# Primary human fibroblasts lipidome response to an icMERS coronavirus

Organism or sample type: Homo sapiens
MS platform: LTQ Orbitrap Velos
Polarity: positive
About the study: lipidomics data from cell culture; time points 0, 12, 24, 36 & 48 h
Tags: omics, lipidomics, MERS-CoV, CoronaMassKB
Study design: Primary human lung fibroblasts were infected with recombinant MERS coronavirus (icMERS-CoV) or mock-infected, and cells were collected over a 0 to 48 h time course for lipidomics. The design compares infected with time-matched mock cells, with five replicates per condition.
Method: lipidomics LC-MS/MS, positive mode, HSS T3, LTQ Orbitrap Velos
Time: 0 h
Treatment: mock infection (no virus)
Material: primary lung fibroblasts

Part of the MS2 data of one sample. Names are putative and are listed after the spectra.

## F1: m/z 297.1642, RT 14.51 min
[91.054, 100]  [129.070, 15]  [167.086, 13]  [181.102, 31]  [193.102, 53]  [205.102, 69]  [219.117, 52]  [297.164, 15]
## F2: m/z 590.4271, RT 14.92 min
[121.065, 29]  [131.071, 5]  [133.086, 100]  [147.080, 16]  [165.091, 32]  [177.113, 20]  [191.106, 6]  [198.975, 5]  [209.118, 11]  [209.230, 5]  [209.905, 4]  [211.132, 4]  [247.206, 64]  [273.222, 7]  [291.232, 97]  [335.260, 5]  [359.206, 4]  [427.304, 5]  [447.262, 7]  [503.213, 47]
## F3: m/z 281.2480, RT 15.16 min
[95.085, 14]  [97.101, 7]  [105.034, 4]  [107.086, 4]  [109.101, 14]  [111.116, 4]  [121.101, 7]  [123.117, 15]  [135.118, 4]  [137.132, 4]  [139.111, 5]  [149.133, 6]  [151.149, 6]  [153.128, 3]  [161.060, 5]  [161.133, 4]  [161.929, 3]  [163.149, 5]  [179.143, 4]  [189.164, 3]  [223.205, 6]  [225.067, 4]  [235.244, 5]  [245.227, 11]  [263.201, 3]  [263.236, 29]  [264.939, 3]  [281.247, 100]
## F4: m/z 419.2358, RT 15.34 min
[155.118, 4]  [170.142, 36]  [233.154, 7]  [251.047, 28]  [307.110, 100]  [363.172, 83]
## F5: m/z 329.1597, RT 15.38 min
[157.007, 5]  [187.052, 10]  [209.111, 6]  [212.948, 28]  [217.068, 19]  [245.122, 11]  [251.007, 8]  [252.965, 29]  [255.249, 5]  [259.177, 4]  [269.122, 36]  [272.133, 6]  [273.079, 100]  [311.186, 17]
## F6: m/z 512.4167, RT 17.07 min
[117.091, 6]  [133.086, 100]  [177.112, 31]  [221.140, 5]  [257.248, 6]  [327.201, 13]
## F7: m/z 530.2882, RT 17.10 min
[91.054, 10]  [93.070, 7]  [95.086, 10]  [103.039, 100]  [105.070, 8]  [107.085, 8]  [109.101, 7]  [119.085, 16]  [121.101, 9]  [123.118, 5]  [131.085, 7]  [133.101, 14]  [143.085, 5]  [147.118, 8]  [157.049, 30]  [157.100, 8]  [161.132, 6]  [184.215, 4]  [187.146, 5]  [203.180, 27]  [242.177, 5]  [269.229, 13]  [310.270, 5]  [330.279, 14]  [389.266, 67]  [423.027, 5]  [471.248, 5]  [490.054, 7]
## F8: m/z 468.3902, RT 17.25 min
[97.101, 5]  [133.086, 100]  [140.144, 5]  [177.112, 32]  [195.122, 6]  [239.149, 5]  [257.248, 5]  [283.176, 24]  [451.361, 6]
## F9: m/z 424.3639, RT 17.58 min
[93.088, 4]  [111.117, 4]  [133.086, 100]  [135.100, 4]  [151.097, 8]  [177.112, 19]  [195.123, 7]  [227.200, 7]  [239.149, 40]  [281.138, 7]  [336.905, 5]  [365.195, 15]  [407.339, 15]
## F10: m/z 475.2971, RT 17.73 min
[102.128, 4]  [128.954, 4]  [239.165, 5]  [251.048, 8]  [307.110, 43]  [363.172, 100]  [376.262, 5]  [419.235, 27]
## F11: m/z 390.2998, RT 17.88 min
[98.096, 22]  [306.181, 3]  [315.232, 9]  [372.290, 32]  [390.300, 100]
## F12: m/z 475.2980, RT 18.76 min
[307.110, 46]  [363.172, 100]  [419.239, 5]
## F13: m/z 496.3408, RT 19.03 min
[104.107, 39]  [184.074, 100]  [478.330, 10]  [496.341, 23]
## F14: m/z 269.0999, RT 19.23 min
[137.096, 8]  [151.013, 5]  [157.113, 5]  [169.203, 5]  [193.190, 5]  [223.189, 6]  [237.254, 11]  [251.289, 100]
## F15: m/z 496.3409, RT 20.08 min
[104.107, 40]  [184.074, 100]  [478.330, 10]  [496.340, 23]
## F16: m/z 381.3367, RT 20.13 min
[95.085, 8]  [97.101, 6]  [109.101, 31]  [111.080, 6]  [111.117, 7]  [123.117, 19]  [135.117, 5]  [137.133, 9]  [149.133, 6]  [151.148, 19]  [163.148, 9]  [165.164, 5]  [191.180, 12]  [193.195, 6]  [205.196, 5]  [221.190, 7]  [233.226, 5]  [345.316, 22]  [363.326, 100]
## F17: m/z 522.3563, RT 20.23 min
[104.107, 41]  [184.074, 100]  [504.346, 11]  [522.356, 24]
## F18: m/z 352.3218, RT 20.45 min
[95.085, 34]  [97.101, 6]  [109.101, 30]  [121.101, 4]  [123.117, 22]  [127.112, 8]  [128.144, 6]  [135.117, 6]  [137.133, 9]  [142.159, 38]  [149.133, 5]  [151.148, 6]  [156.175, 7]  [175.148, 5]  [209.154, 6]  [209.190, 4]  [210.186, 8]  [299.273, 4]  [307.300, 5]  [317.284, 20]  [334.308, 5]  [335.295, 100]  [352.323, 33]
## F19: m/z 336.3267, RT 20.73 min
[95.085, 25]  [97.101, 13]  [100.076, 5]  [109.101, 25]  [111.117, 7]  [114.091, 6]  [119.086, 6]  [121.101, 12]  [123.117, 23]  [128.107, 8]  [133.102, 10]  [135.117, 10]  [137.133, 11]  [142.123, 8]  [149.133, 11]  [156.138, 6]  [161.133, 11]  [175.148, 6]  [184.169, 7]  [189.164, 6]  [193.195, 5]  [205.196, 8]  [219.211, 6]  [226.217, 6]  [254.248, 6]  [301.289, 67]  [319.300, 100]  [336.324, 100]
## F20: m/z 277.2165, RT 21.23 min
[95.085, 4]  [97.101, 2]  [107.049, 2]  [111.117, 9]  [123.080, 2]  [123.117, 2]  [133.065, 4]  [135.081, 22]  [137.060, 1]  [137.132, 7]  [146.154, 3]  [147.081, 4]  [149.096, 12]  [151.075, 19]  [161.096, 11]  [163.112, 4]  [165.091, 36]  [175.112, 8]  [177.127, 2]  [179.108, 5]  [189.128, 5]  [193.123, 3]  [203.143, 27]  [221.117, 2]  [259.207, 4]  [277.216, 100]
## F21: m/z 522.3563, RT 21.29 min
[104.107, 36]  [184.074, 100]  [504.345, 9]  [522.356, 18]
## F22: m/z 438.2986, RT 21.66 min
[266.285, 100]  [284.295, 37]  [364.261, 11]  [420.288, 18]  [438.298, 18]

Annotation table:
F1 (297.1642): Ion formula C23H21+; adduct and structure open. Confidence 0.94.
F2 (590.4271): C31H60NO9+; most likely C31H56O9 as [M+NH4]+. No structure assigned. Confidence 0.96.
Possible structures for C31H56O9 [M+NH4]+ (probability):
- CCCCCCCCCc1ccc(OCCOCCOCCOCCOCCOCCOCCOCCO)cc1: 48%
- CCC(C)CCC(CC)c1ccc(OCCOCCOCCOCCOCCOCCOCCOCCO)cc1: 4%
- CCCCCCC(C)(C)c1ccc(OCCOCCOCCOCCOCCOCCOCCOCCO)cc1: 4%
- CCCCC(CCCC)c1ccc(OCCOCCOCCOCCOCCOCCOCCOCCO)cc1: 3%
- none of these: 41%
F3 (281.2480): Ion formula C18H33O2+; adduct and structure open.
F4 (419.2358): C24H36O4P+; most likely C24H35O4P as [M+H]+. No structure assigned. Likely class: Organic phosphoric acids and derivatives.
Possible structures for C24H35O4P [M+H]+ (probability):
- CC(C)(C)c1ccc(OP(=O)(O)Oc2ccccc2C(C)(C)C)c(C(C)(C)C)c1: 11%
- CC(C)(C)c1ccc(OP(=O)(O)Oc2ccc(C(C)(C)C)cc2C(C)(C)C)cc1 (in silico): 5%
- none of these: 84%
F5 (329.1597): Not annotated.
F6 (512.4167): C26H58NO8+; most likely C26H54O8 as [M+NH4]+. No structure assigned. Likely class: Organooxygen compounds. Confidence 0.86.
Possible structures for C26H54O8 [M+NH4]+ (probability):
- Dodecylheptaglycol, CCCCCCCCCCCCOCCOCCOCCOCCOCCOCCOCCO: 55%
- none of these: 45%
F7 (530.2882): C26H45NO8P+; most likely C26H44NO8P as [M+H]+. No structure assigned. Likely class: Glycerophospholipids.
Possible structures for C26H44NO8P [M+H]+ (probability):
- CCCCCC=CCC=CCC=CCC=CCCCC(=O)OCC(COP(=O)(O)OCCN)OC=O (in silico): 7%
- CCCCCC=CCC=CCC=CCC=CCCCC(=O)OC(COC=O)COP(=O)(O)OCCN (in silico): 6%
- none of these: 87%
F8 (468.3902): C24H54NO7+; most likely C24H50O7 as [M+NH4]+. No structure assigned. Likely class: Organooxygen compounds.
Possible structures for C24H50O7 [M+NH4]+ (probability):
- Hexaethylene glycol monododecyl ether, CCCCCCCCCCCCOCCOCCOCCOCCOCCOCCO: 30%
- CCCCCCCCCCC(C)OCCOCCOCCOCCOCCOCCO (in silico): 7%
- CC(C)CC(C)CC(CC(C)C)OCCOCCOCCOCCOCCOCCO: 7%
- none of these: 56%
F9 (424.3639): Laureth-5, CCCCCCCCCCCCOCCOCCOCCOCCOCCO or a close isomer (C22H46O6, [M+NH4]+). Likely class: Organooxygen compounds.
Possible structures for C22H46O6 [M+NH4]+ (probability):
- Laureth-5, CCCCCCCCCCCCOCCOCCOCCOCCOCCO: 40%
- none of these: 60%
F10 (475.2971): C28H44O4P+; most likely C28H43O4P as [M+H]+. No structure assigned. Likely class: Organic phosphoric acids and derivatives.
Possible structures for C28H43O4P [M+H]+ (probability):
- bis(2,4-ditert-butylphenyl) hydrogen phosphate, CC(C)(C)c1ccc(OP(=O)(O)Oc2ccc(C(C)(C)C)cc2C(C)(C)C)c(C(C)(C)C)c1: 35%
- none of these: 65%
F11 (390.2998): C24H40NO3+; most likely C24H39NO3 as [M+H]+. No structure assigned.
F12 (475.2980): C28H44O4P+; most likely C28H43O4P as [M+H]+. No structure assigned. Confidence 0.97.
Possible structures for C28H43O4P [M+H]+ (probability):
- bis(2,4-ditert-butylphenyl) hydrogen phosphate, CC(C)(C)c1ccc(OP(=O)(O)Oc2ccc(C(C)(C)C)cc2C(C)(C)C)c(C(C)(C)C)c1: 35%
- none of these: 65%
F13 (496.3408): Level 3: LPC 16:0 | C24H50NO7P | [M+H]+.
F14 (269.0999): Unassigned.
F15 (496.3409): Fragments are those of a lysophosphatidylcholine. Mass fits LPC 16:0, C24H50NO7P, as [M+H]+.
F16 (381.3367): Level 3: related to FA 22:1, with +C2H2O (+42.0106 Da). (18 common, 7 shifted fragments) Formula C24H44O3, [M+H]+. The formula is firmer than the structure.
F17 (522.3563): lysophosphatidylcholine; LPC 18:1; C26H52NO7P; [M+H]+. Double-bond position and branching are not determined.
F18 (352.3218): Ion formula C22H42NO2+; adduct and structure open.
F19 (336.3267): Ion formula C22H42NO+; adduct and structure open.
F20 (277.2165): Ion formula C18H29O2+; adduct and structure open. Confidence 1.00.
F21 (522.3563): Fragments are those of a lysophosphatidylcholine. Mass fits LPC 18:1, C26H52NO7P, as [M+H]+.
F22 (438.2986): C21H44NO6P, seen as [M+H]+: LPE O-16:1.
